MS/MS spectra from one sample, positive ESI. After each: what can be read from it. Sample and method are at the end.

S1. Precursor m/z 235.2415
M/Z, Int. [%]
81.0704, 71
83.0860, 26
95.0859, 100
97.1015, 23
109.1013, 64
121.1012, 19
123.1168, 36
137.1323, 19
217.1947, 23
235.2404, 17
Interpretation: Composition C17H31+; not identified further. Retention 7.1 min.
Peak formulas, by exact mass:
  m/z 81.0704 C6H9+
  m/z 83.0860 C6H11+
  m/z 95.0859 C7H11+
  m/z 97.1015 C7H13+
  m/z 109.1013 C8H13+
  m/z 121.1012 C9H13+
  m/z 137.1323 C10H17+ loss of C7H14
  m/z 235.2404 C17H31+ (precursor)

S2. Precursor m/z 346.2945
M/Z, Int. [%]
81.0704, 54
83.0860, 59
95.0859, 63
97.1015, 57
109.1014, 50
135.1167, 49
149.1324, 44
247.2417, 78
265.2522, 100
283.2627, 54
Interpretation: C19H40NO4+; most likely C19H36O4 as [M+NH4]+. No structure assigned. Class: Fatty Acyls. Retention 7.5 min.
Peak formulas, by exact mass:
  m/z 81.0704 C6H9+
  m/z 83.0860 C6H11+
  m/z 95.0859 C7H11+
  m/z 97.1015 C7H13+
  m/z 109.1014 C8H13+
  m/z 135.1167 C10H15+
  m/z 149.1324 C11H17+
  m/z 247.2417 C18H31+ loss of CH9NO4
  m/z 265.2522 C18H33O+ loss of CH7NO3
  m/z 283.2627 C18H35O2+ loss of CH5NO2

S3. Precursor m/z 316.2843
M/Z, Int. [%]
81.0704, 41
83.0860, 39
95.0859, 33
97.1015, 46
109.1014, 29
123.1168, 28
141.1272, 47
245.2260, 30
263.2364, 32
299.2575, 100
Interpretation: C18H38NO3+; most likely C18H34O3 as [M+NH4]+. No structure assigned. Class: Fatty Acyls. Retention 7.1 min.
Ranked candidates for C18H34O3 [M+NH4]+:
  FA 18:1+1O, CCCCCCCCC1OC1CCCCCCCC(=O)O (0.29)
  10-Oxooctadecanoic acid, CCCCCCCCC(=O)CCCCCCCCC(=O)O (0.25)
  9-Oxooctadecanoic acid, CCCCCCCCCC(=O)CCCCCCCC(=O)O (0.04)
  not listed (0.42)
Peak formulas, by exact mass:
  m/z 81.0704 C6H9+
  m/z 83.0860 C6H11+
  m/z 95.0859 C7H11+
  m/z 97.1015 C7H13+
  m/z 109.1014 C8H13+
  m/z 141.1272 C9H17O+
  m/z 245.2260 C18H29+ loss of H9NO3
  m/z 263.2364 C18H31O+ loss of 2 H2O + NH3
  m/z 299.2575 C18H35O3+ loss of NH3

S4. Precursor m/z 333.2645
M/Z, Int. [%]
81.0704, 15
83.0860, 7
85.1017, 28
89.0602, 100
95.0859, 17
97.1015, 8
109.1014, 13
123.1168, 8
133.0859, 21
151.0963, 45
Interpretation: C18H37O5+; most likely C18H36O5 as [M+H]+. No structure assigned. Retention 7.5 min.
Peak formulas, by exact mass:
  m/z 81.0704 C6H9+
  m/z 83.0860 C6H11+
  m/z 85.1017 C6H13+
  m/z 95.0859 C7H11+
  m/z 97.1015 C7H13+
  m/z 109.1014 C8H13+
  m/z 151.0963 C6H15O4+

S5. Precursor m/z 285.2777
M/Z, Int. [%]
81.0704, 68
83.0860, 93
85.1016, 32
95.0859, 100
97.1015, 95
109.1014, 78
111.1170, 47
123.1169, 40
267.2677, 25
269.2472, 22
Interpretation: Composition C18H37O2+; not identified further. Retention 7.2 min.
Peak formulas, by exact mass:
  m/z 81.0704 C6H9+
  m/z 83.0860 C6H11+
  m/z 85.1016 C6H13+
  m/z 95.0859 C7H11+
  m/z 97.1015 C7H13+
  m/z 109.1014 C8H13+
  m/z 111.1170 C8H15+
  m/z 267.2677 C18H35O+ loss of H2O
  m/z 269.2472 C17H33O2+ loss of CH4

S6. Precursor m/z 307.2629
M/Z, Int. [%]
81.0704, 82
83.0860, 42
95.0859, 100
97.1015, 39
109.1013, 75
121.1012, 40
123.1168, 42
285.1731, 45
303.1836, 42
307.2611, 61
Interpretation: No annotation. Retention 7.5 min.

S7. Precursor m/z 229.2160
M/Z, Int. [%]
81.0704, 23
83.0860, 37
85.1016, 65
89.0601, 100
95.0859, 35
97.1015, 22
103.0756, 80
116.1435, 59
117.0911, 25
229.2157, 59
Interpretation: C14H29O2+; most likely C14H28O2 as [M+H]+. No structure assigned. Retention 7.5 min.
Ranked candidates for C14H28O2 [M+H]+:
  Ethyl dodecanoate, CCCCCCCCCCCC(=O)OCC (0.08)
  Myristic acid, CCCCCCCCCCCCCC(=O)O (0.07)
  not listed (0.85)
Peak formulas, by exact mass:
  m/z 81.0704 C6H9+
  m/z 83.0860 C6H11+
  m/z 85.1016 C6H13+
  m/z 95.0859 C7H11+
  m/z 97.1015 C7H13+
  m/z 103.0756 C5H11O2+
  m/z 117.0911 C6H13O2+
  m/z 229.2157 C14H29O2+ (precursor)

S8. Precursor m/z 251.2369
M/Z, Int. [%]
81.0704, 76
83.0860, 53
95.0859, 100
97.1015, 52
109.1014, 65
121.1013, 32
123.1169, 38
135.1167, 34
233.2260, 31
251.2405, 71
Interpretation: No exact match. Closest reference: FA 16:1 ([M+H-H2O]+ 237.2213), shifted by +14.0157 (+CH2). Ion formula C17H31O+. Most simply one more CH2 (methylated form or homolog), position undetermined. The link is tentative. Retention 7.3 min.
Peak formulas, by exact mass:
  m/z 81.0704 C6H9+
  m/z 83.0860 C6H11+
  m/z 95.0859 C7H11+
  m/z 97.1015 C7H13+
  m/z 109.1014 C8H13+
  m/z 121.1013 C9H13+
  m/z 135.1167 C10H15+
  m/z 233.2260 C17H29+ loss of H2O

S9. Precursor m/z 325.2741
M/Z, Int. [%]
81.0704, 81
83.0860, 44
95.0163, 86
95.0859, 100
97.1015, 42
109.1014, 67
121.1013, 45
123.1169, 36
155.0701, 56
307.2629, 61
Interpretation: Composition C20H37O3+; not identified further. Retention 7.4 min.
Peak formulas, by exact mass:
  m/z 81.0704 C6H9+
  m/z 83.0860 C6H11+
  m/z 95.0859 C7H11+
  m/z 97.1015 C7H13+
  m/z 109.1014 C8H13+
  m/z 121.1013 C9H13+
  m/z 155.0701 C8H11O3+
  m/z 307.2629 C20H35O2+ loss of H2O

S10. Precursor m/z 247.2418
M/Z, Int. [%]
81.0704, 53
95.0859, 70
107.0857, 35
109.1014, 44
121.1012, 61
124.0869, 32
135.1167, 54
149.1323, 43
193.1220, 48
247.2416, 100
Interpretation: Composition C18H31+; not identified further. Retention 7.7 min.
Peak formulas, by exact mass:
  m/z 81.0704 C6H9+
  m/z 95.0859 C7H11+
  m/z 107.0857 C8H11+
  m/z 109.1014 C8H13+
  m/z 121.1012 C9H13+
  m/z 135.1167 C10H15+
  m/z 149.1323 C11H17+ loss of C7H14
  m/z 247.2416 C18H31+ (precursor)

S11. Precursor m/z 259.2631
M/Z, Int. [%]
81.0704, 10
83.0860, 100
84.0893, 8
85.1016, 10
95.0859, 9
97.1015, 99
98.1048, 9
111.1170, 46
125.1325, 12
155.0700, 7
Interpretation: C16H35O2+; most likely C16H34O2 as [M+H]+. No structure assigned. Retention 7.2 min.
Ranked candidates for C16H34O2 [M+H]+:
  1,16-Hexadecanediol, OCCCCCCCCCCCCCCCCO (0.09)
  hexadecane-1,15-diol, CC(O)CCCCCCCCCCCCCCO (0.05)
  hexadecane-1,9-diol, CCCCCCCC(O)CCCCCCCCO (in silico) (0.04)
  hexadecane-1,12-diol, CCCCC(O)CCCCCCCCCCCO (0.04)
  hexadecane-1,6-diol, CCCCCCCCCCC(O)CCCCCO (in silico) (0.03)
  not listed (0.75)
Peak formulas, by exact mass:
  m/z 81.0704 C6H9+
  m/z 83.0860 C6H11+
  m/z 85.1016 C6H13+
  m/z 95.0859 C7H11+
  m/z 97.1015 C7H13+
  m/z 111.1170 C8H15+
  m/z 125.1325 C9H17+

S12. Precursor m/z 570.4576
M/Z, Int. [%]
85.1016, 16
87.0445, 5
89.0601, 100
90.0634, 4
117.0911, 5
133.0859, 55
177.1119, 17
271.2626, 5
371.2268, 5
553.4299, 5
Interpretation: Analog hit: Polidocanol | CCCCCCCCCCCCOCCOCCOCCOCCOCCOCCOCCOCCOCCO | [M+NH4]+ | delta -30.0106 | -CH2O. That gives C29H60O9 ([M+NH4]+). The formula is firmer than the structure. Retention 7.3 min.
Peak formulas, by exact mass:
  m/z 85.1016 C6H13+
  m/z 87.0445 C4H7O2+
  m/z 89.0601 C4H9O2+
  m/z 117.0911 C6H13O2+
  m/z 133.0859 C6H13O3+
  m/z 177.1119 C8H17O4+
  m/z 271.2626 C17H35O2+
  m/z 371.2268 C16H35O9+
  m/z 553.4299 C29H61O9+ loss of NH3

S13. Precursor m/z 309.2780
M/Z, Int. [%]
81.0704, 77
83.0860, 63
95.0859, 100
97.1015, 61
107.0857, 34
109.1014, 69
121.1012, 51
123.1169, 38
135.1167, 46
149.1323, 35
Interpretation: Composition C20H37O2+; not identified further. Retention 7.4 min.
Peak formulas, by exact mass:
  m/z 81.0704 C6H9+
  m/z 83.0860 C6H11+
  m/z 95.0859 C7H11+
  m/z 97.1015 C7H13+
  m/z 107.0857 C8H11+
  m/z 109.1014 C8H13+
  m/z 121.1012 C9H13+
  m/z 135.1167 C10H15+
  m/z 149.1323 C11H17+

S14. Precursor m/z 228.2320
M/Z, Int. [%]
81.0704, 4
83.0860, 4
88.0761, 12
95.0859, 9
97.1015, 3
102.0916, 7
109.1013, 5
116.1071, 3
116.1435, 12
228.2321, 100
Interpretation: C14H30NO+; most likely C14H29NO as [M+H]+. No structure assigned. Class: Fatty Acyls. Retention 6.7 min.
Ranked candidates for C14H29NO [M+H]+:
  Tetradecanamide, CCCCCCCCCCCCCC(N)=O (0.28)
  not listed (0.72)
Peak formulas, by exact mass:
  m/z 81.0704 C6H9+
  m/z 83.0860 C6H11+
  m/z 88.0761 C4H10NO+
  m/z 95.0859 C7H11+
  m/z 97.1015 C7H13+
  m/z 102.0916 C5H12NO+
  m/z 109.1013 C8H13+
  m/z 116.1071 C6H14NO+
  m/z 116.1435 C7H18N+
  m/z 228.2321 C14H30NO+ (precursor)

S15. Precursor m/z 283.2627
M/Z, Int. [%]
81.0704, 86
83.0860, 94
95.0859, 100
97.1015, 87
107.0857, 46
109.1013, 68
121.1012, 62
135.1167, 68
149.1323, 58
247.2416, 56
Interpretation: Level 3: C18H34O2 | [M+H]+ | FA 18:1 or isomer. Retention 6.6 min.
Peak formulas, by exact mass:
  m/z 81.0704 C6H9+
  m/z 83.0860 C6H11+
  m/z 95.0859 C7H11+
  m/z 97.1015 C7H13+
  m/z 107.0857 C8H11+
  m/z 109.1013 C8H13+
  m/z 121.1012 C9H13+
  m/z 135.1167 C10H15+
  m/z 149.1323 C11H17+
  m/z 247.2416 C18H31+ loss of 2 H2O

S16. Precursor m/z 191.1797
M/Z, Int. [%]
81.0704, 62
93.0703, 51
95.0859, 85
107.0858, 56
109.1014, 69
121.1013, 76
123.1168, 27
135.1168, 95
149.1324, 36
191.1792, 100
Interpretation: Composition C14H23+; not identified further. Retention 6.9 min.
Peak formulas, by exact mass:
  m/z 81.0704 C6H9+
  m/z 93.0703 C7H9+ loss of C7H14
  m/z 95.0859 C7H11+ loss of C7H12
  m/z 107.0858 C8H11+ loss of C6H12
  m/z 109.1014 C8H13+ loss of C6H10
  m/z 121.1013 C9H13+ loss of C5H10
  m/z 135.1168 C10H15+ loss of C4H8
  m/z 149.1324 C11H17+ loss of C3H6
  m/z 191.1792 C14H23+ (precursor)

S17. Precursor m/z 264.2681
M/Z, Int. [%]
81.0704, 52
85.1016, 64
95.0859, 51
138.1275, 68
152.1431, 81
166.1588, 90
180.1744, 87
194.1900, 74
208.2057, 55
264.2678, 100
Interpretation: Composition C18H34N+; not identified further. Class: Organonitrogen compounds. Retention 7.4 min.
Peak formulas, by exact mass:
  m/z 81.0704 C6H9+
  m/z 85.1016 C6H13+
  m/z 95.0859 C7H11+
  m/z 138.1275 C9H16N+
  m/z 152.1431 C10H18N+
  m/z 166.1588 C11H20N+ loss of C7H14
  m/z 180.1744 C12H22N+ loss of C6H12
  m/z 194.1900 C13H24N+ loss of C5H10
  m/z 208.2057 C14H26N+ loss of C4H8
  m/z 264.2678 C18H34N+ (precursor)

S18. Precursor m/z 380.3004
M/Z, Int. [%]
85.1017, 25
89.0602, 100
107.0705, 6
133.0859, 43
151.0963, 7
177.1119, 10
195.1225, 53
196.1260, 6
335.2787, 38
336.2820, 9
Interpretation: C19H42NO6+; most likely C19H38O6 as [M+NH4]+. No structure assigned. Class: Carboxylic acids and derivatives. Retention 6.9 min.
Ranked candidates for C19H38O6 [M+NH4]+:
  CCCCCCCCCCOCCOCCOCCOCCOC=O (in silico) (0.18)
  not listed (0.82)
Peak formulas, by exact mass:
  m/z 85.1017 C6H13+
  m/z 89.0602 C4H9O2+
  m/z 107.0705 C4H11O3+
  m/z 133.0859 C6H13O3+
  m/z 151.0963 C6H15O4+
  m/z 177.1119 C8H17O4+
  m/z 195.1225 C8H19O5+
  m/z 335.2787 C18H39O5+ loss of CH3NO

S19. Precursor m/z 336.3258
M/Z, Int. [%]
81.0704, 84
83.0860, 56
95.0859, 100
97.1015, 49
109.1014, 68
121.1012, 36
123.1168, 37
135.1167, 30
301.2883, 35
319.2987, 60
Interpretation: C22H42NO+; most likely C22H41NO as [M+H]+. No structure assigned. Retention 7.2 min.
Peak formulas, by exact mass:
  m/z 81.0704 C6H9+
  m/z 83.0860 C6H11+
  m/z 95.0859 C7H11+
  m/z 97.1015 C7H13+
  m/z 109.1014 C8H13+
  m/z 121.1012 C9H13+
  m/z 135.1167 C10H15+
  m/z 301.2883 C22H37+ loss of H2O + NH3

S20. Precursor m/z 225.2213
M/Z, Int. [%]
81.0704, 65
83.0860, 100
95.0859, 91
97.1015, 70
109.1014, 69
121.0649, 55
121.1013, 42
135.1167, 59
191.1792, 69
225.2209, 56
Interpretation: Composition C15H29O+; not identified further. Retention 6.8 min.
Peak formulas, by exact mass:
  m/z 81.0704 C6H9+
  m/z 83.0860 C6H11+
  m/z 95.0859 C7H11+
  m/z 97.1015 C7H13+
  m/z 109.1014 C8H13+
  m/z 121.1013 C9H13+
  m/z 191.1792 C14H23+ loss of CH6O
  m/z 225.2209 C15H29O+ (precursor)

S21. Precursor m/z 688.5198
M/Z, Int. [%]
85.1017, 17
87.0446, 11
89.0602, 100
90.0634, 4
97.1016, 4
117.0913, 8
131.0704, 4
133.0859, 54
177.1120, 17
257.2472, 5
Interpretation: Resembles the [M+NH4]+ spectrum of Polidocanol (CCCCCCCCCCCCOCCOCCOCCOCCOCCOCCOCCOCCOCCO, m/z 600.4681); the precursor differs by +C4H8O2. Ion C34H74NO12+, neutral C34H70O12. The scaffold is a hypothesis. Retention 6.8 min.
Peak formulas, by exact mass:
  m/z 85.1017 C6H13+
  m/z 87.0446 C4H7O2+
  m/z 89.0602 C4H9O2+
  m/z 97.1016 C7H13+
  m/z 117.0913 C6H13O2+
  m/z 131.0704 C6H11O3+
  m/z 133.0859 C6H13O3+
  m/z 177.1120 C8H17O4+
  m/z 257.2472 C16H33O2+

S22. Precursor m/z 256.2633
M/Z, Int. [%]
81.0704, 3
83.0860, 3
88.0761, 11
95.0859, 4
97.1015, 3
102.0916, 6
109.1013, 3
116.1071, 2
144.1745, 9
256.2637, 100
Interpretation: C16H34NO+; most likely C16H33NO as [M+H]+. No structure assigned. Class: Fatty Acyls. Retention 7.5 min.
Ranked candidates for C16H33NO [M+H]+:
  Palmitamide, CCCCCCCCCCCCCCCC(N)=O (0.29)
  not listed (0.71)
Peak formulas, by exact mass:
  m/z 81.0704 C6H9+
  m/z 83.0860 C6H11+
  m/z 88.0761 C4H10NO+
  m/z 95.0859 C7H11+
  m/z 97.1015 C7H13+
  m/z 102.0916 C5H12NO+
  m/z 109.1013 C8H13+
  m/z 116.1071 C6H14NO+
  m/z 144.1745 C9H22N+
  m/z 256.2637 C16H34NO+ (precursor)

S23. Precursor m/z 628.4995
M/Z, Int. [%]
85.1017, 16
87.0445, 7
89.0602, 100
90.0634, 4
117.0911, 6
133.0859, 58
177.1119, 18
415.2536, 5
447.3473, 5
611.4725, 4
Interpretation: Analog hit: Polidocanol | CCCCCCCCCCCCOCCOCCOCCOCCOCCOCCOCCOCCOCCO | [M+NH4]+ | delta +28.0313 | +C2H4. So [M+NH4]+ of C32H66O10. Reads as C2H4 more (chain two carbons longer, or two methyls). Treat the relationship as a lead only. Retention 7.7 min.
Peak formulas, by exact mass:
  m/z 85.1017 C6H13+
  m/z 87.0445 C4H7O2+
  m/z 89.0602 C4H9O2+
  m/z 117.0911 C6H13O2+
  m/z 133.0859 C6H13O3+
  m/z 177.1119 C8H17O4+
  m/z 415.2536 C18H39O10+
  m/z 611.4725 C32H67O10+ loss of NH3

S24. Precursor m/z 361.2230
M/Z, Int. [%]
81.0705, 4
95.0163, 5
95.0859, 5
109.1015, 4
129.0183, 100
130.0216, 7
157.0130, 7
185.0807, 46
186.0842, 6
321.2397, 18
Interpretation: Tributyl citrate, CCCCOC(=O)CC(O)(CC(=O)OCCCC)C(=O)OCCCC or a close isomer (C18H32O7, [M+H]+). Class: Carboxylic acids and derivatives. Retention 7.2 min.
Ranked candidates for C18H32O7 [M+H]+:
  Tributyl citrate, CCCCOC(=O)CC(O)(CC(=O)OCCCC)C(=O)OCCCC (0.28)
  tris(2-methylpropyl) 2-hydroxypropane-1,2,3-tricarboxylate, CC(C)COC(=O)CC(O)(CC(=O)OCC(C)C)C(=O)OCC(C)C (0.04)
  not listed (0.68)
Peak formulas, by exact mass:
  m/z 95.0859 C7H11+
  m/z 109.1015 C8H13+
  m/z 129.0183 C5H5O4+
  m/z 157.0130 C6H5O5+
  m/z 185.0807 C9H13O4+

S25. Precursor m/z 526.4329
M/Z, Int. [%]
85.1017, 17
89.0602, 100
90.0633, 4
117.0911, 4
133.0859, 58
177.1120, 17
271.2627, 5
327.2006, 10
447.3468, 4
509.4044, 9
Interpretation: C27H60NO8+; most likely C27H56O8 as [M+NH4]+. No structure assigned. Class: Organooxygen compounds. Retention 7.4 min.
Ranked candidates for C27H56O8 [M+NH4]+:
  CCCCCCCCCCCCCOCCOCCOCCOCCOCCOCCOCCO (0.19)
  CCCCCCCCCCCC(C)OCCOCCOCCOCCOCCOCCOCCO (in silico) (0.10)
  not listed (0.71)
Peak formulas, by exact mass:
  m/z 85.1017 C6H13+
  m/z 117.0911 C6H13O2+
  m/z 271.2627 C17H35O2+
  m/z 327.2006 C14H31O8+
  m/z 509.4044 C27H57O8+ loss of NH3

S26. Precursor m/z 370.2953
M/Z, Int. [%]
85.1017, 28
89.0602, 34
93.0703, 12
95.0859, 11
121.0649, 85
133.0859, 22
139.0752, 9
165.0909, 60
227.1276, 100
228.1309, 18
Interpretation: C21H40NO4+; most likely C21H36O4 as [M+NH4]+. No structure assigned. Class: Phenol ethers. Retention 6.8 min.
Ranked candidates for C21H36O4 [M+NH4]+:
  CCCCCCC(C)(C)c1ccc(OCCOCCOCCO)cc1 (0.29)
  not listed (0.71)
Peak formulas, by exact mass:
  m/z 85.1017 C6H13+
  m/z 93.0703 C7H9+
  m/z 95.0859 C7H11+
  m/z 121.0649 C8H9O+
  m/z 139.0752 C8H11O2+
  m/z 165.0909 C10H13O2+
  m/z 227.1276 C12H19O4+

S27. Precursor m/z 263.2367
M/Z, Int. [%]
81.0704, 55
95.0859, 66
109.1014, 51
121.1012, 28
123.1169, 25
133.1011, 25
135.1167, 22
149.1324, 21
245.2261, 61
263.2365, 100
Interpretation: Composition C18H31O+; not identified further. Class: Fatty Acyls. Retention 7.2 min.
Peak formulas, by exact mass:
  m/z 81.0704 C6H9+
  m/z 95.0859 C7H11+
  m/z 109.1014 C8H13+
  m/z 121.1012 C9H13+
  m/z 133.1011 C10H13+
  m/z 135.1167 C10H15+
  m/z 149.1324 C11H17+
  m/z 245.2261 C18H29+ loss of H2O
  m/z 263.2365 C18H31O+ (precursor)

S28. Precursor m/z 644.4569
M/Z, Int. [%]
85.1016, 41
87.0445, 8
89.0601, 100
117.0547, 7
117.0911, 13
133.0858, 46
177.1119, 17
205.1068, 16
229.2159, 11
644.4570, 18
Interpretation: C31H66NO12+; most likely C31H62O12 as [M+NH4]+. No structure assigned. Class: Carboxylic acids and derivatives. Retention 6.6 min.
Ranked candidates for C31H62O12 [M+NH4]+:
  CCCCCCCCCCOCCOCCOCCOCCOCCOCCOCCOCCOCCOCCC(=O)O (0.25)
  CCCCCCCCCCOCCOCCOCCOCCOCCOCCOCCOCCOCCOCCOC=O (in silico) (0.04)
  not listed (0.71)
Peak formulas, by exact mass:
  m/z 85.1016 C6H13+
  m/z 87.0445 C4H7O2+
  m/z 89.0601 C4H9O2+
  m/z 117.0547 C5H9O3+
  m/z 117.0911 C6H13O2+
  m/z 133.0858 C6H13O3+
  m/z 177.1119 C8H17O4+
  m/z 205.1068 C9H17O5+
  m/z 229.2159 C14H29O2+
  m/z 644.4570 C31H66NO12+ (precursor)

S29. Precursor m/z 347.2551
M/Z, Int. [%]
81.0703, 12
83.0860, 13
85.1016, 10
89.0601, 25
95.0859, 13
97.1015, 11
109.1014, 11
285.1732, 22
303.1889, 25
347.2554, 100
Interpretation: Composition C20H36NaO3+; not identified further. This ion alone may not settle the call. Retention 7.4 min.
Peak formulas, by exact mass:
  m/z 81.0703 C6H9+
  m/z 83.0860 C6H11+
  m/z 85.1016 C6H13+
  m/z 95.0859 C7H11+
  m/z 97.1015 C7H13+
  m/z 109.1014 C8H13+
  m/z 347.2554 C20H36NaO3+ (precursor)

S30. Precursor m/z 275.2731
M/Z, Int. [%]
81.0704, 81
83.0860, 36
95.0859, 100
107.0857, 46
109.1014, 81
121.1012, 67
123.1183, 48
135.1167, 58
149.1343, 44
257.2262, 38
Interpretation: Composition C20H35+; not identified further. Retention 7.6 min.
Peak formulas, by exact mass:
  m/z 81.0704 C6H9+
  m/z 83.0860 C6H11+
  m/z 95.0859 C7H11+
  m/z 107.0857 C8H11+
  m/z 109.1014 C8H13+
  m/z 121.1012 C9H13+
  m/z 135.1167 C10H15+

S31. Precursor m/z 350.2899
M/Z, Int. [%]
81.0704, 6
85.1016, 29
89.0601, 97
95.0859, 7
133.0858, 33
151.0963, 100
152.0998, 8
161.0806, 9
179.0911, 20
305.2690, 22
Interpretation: C18H40NO5+; most likely C18H36O5 as [M+NH4]+. No structure assigned. Retention 7.4 min.
Ranked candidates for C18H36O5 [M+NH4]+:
  CCCCCCCCCCCOCCOCCOCCOC=O (in silico) (0.15)
  not listed (0.85)
Peak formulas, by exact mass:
  m/z 81.0704 C6H9+
  m/z 85.1016 C6H13+
  m/z 95.0859 C7H11+
  m/z 151.0963 C6H15O4+
  m/z 161.0806 C7H13O4+
  m/z 179.0911 C7H15O5+
  m/z 305.2690 C17H37O4+ loss of CH3NO

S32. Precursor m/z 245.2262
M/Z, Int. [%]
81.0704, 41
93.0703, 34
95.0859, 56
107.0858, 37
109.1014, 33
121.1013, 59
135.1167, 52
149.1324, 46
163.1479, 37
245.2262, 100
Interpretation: Composition C18H29+; not identified further. Retention 7.0 min.
Peak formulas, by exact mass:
  m/z 81.0704 C6H9+
  m/z 93.0703 C7H9+
  m/z 95.0859 C7H11+
  m/z 107.0858 C8H11+
  m/z 109.1014 C8H13+
  m/z 121.1013 C9H13+
  m/z 135.1167 C10H15+
  m/z 149.1324 C11H17+ loss of C7H12
  m/z 163.1479 C12H19+ loss of C6H10
  m/z 245.2262 C18H29+ (precursor)

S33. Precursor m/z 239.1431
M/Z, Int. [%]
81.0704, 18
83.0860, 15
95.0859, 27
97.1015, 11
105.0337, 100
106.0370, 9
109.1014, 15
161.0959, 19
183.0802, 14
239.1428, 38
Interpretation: C17H19O+; most likely C17H18O as [M+H]+. No structure assigned. Retention 6.8 min.
Peak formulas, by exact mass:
  m/z 81.0704 C6H9+
  m/z 83.0860 C6H11+
  m/z 95.0859 C7H11+
  m/z 97.1015 C7H13+
  m/z 105.0337 C7H5O+
  m/z 109.1014 C8H13+
  m/z 161.0959 C11H13O+ loss of C6H6
  m/z 183.0802 C13H11O+ loss of C4H8
  m/z 239.1428 C17H19O+ (precursor)

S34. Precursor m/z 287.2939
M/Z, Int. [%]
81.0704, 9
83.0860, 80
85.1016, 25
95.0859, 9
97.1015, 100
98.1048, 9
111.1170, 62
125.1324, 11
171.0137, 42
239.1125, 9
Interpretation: C18H39O2+; most likely C18H38O2 as [M+H]+. No structure assigned. Class: Fatty Acyls. Retention 7.1 min.
Ranked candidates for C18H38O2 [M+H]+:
  octadecane-1,7-diol, CCCCCCCCCCCC(O)CCCCCCO (0.07)
  octadecane-1,12-diol, CCCCCCC(O)CCCCCCCCCCCO (0.07)
  octadecane-1,8-diol, CCCCCCCCCCC(O)CCCCCCCO (0.06)
  octadecane-1,11-diol, CCCCCCCC(O)CCCCCCCCCCO (0.05)
  not listed (0.75)
Peak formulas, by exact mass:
  m/z 81.0704 C6H9+
  m/z 83.0860 C6H11+
  m/z 85.1016 C6H13+
  m/z 95.0859 C7H11+
  m/z 97.1015 C7H13+
  m/z 111.1170 C8H15+
  m/z 125.1324 C9H17+

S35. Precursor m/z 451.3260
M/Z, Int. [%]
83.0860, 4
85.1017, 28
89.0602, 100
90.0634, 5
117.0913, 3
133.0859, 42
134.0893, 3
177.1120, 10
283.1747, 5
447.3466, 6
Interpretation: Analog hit: Laureth-5 | CCCCCCCCCCCCOCCOCCOCCOCCOCCO | [M+H]+ | delta +43.9898 | +CO2. Ion C23H47O8+, neutral C23H46O8. The scaffold is a hypothesis. Retention 6.8 min.
Peak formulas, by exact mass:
  m/z 83.0860 C6H11+
  m/z 85.1017 C6H13+
  m/z 89.0602 C4H9O2+
  m/z 117.0913 C6H13O2+
  m/z 133.0859 C6H13O3+
  m/z 177.1120 C8H17O4+

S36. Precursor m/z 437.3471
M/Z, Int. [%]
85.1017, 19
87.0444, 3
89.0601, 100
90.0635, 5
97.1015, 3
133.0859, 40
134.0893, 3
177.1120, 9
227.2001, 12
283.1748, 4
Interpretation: C23H49O7+; most likely C23H48O7 as [M+H]+. No structure assigned. Retention 6.6 min.
Ranked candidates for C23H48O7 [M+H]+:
  CCCCCCCCCCCOCCOCCOCCOCCOCCOCCO (0.47)
  not listed (0.53)
Peak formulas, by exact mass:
  m/z 85.1017 C6H13+
  m/z 89.0601 C4H9O2+
  m/z 133.0859 C6H13O3+
  m/z 177.1120 C8H17O4+
  m/z 227.2001 C14H27O2+
  m/z 283.1748 C12H27O7+

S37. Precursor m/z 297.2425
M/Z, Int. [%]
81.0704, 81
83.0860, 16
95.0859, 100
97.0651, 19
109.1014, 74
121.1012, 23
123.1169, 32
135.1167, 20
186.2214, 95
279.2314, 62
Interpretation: Composition C18H33O3+; not identified further. Retention 6.7 min.
Peak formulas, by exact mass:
  m/z 81.0704 C6H9+
  m/z 83.0860 C6H11+
  m/z 95.0859 C7H11+
  m/z 97.0651 C6H9O+
  m/z 109.1014 C8H13+
  m/z 121.1012 C9H13+
  m/z 135.1167 C10H15+
  m/z 279.2314 C18H31O2+ loss of H2O

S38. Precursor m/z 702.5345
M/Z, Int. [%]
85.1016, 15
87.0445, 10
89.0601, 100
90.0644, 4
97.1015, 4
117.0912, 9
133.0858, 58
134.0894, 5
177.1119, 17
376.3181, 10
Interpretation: C35H76NO12+; most likely C35H72O12 as [M+NH4]+. No structure assigned. Class: Organooxygen compounds. Retention 7.2 min.
Ranked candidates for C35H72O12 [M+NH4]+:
  CCCCCCCCCCCCCOCCOCCOCCOCCOCCOCCOCCOCCOCCOCCOCCO (0.30)
  CC(C)CCCCCCCCCCOCCOCCOCCOCCOCCOCCOCCOCCOCCOCCOCCO (0.08)
  not listed (0.62)
Peak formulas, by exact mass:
  m/z 85.1016 C6H13+
  m/z 87.0445 C4H7O2+
  m/z 89.0601 C4H9O2+
  m/z 117.0912 C6H13O2+
  m/z 133.0858 C6H13O3+
  m/z 177.1119 C8H17O4+

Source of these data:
Acquired on: Q Exactive
Study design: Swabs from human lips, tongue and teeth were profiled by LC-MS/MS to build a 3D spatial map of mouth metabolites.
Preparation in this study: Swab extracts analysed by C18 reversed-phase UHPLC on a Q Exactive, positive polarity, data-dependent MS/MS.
Method: C18 RP-UHPLC, Q Exactive, positive mode
Run type: standard
Title: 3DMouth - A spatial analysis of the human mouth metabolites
Tags: Human, Swab, Mouth, Teeth
Repository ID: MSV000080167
